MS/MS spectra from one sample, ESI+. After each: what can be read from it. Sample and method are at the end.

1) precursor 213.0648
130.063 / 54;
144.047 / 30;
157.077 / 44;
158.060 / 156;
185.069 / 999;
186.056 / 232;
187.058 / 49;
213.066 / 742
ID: Neutral formula C12H8N2O2 ([M+H]+); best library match 2-Amino-3H-phenoxazin-3-one, SMILES Nc1cc2nc3ccccc3oc-2cc1=O. Class: Benzoxazines. Eluted at 235 s.

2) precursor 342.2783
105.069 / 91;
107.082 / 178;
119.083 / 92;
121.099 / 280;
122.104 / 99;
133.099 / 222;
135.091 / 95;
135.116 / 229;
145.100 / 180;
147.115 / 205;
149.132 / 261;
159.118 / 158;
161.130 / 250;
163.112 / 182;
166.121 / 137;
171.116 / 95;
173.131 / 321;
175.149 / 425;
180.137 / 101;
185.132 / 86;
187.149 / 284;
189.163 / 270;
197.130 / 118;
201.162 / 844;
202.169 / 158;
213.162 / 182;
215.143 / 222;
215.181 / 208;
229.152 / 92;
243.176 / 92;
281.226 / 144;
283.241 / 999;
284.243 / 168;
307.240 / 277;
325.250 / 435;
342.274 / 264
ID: The ion is C23H36NO+. Likely class: Steroids and steroid derivatives. (p = 0.98). Eluted at 279 s.

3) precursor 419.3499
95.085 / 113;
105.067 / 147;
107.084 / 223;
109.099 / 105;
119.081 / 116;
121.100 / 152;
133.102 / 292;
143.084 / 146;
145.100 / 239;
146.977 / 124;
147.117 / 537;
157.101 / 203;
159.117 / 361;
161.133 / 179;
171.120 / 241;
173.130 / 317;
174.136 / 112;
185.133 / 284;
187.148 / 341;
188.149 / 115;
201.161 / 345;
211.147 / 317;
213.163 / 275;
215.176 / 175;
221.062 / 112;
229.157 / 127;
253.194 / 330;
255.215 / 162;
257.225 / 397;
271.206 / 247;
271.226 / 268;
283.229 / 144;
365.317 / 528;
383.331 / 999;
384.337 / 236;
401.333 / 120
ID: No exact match. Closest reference: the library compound, CC(CCC(O)CCO)C1CCC2C3C(O)CC4CC(O)CCC4(C)C3CC(O)C12C ([M+H-H2O]+ 421.3312), shifted by -1.9793 (+CH2 -O). Ion formula C27H47O3+. The link is tentative. Eluted at 328 s.

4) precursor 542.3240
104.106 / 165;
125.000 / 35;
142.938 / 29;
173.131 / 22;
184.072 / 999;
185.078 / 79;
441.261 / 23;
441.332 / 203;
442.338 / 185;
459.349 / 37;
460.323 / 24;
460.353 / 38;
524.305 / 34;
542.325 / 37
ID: LPC 20:5, C28H48NO7P, [M+H]+; lysophosphatidylcholine by its class-specific fragments. Eluted at 334 s.

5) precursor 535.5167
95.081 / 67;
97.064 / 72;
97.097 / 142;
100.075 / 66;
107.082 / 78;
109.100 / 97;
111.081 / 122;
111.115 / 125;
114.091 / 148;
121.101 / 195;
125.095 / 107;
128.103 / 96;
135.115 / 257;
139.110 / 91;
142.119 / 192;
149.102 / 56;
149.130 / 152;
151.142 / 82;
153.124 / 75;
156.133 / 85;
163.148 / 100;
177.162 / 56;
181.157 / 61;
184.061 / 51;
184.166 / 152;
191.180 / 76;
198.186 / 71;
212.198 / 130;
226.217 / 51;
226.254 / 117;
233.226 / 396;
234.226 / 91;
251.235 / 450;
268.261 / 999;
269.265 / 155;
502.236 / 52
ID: The ion is C34H67N2O2+. Likely class: Fatty Acyls. (p = 0.94). Eluted at 414 s.

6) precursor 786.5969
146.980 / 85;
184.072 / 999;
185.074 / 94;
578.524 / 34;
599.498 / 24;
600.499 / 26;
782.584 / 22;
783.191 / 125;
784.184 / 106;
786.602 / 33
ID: The ion is C44H85NO8P+. Likely class: Glycerophospholipids. (p = 0.99). Eluted at 538 s.

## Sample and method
Source given for the study: animalia
MS platform: maXis
Preparation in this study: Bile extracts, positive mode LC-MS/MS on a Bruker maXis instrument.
Method: positive mode LC-MS/MS, maXis
Material: bile
Title: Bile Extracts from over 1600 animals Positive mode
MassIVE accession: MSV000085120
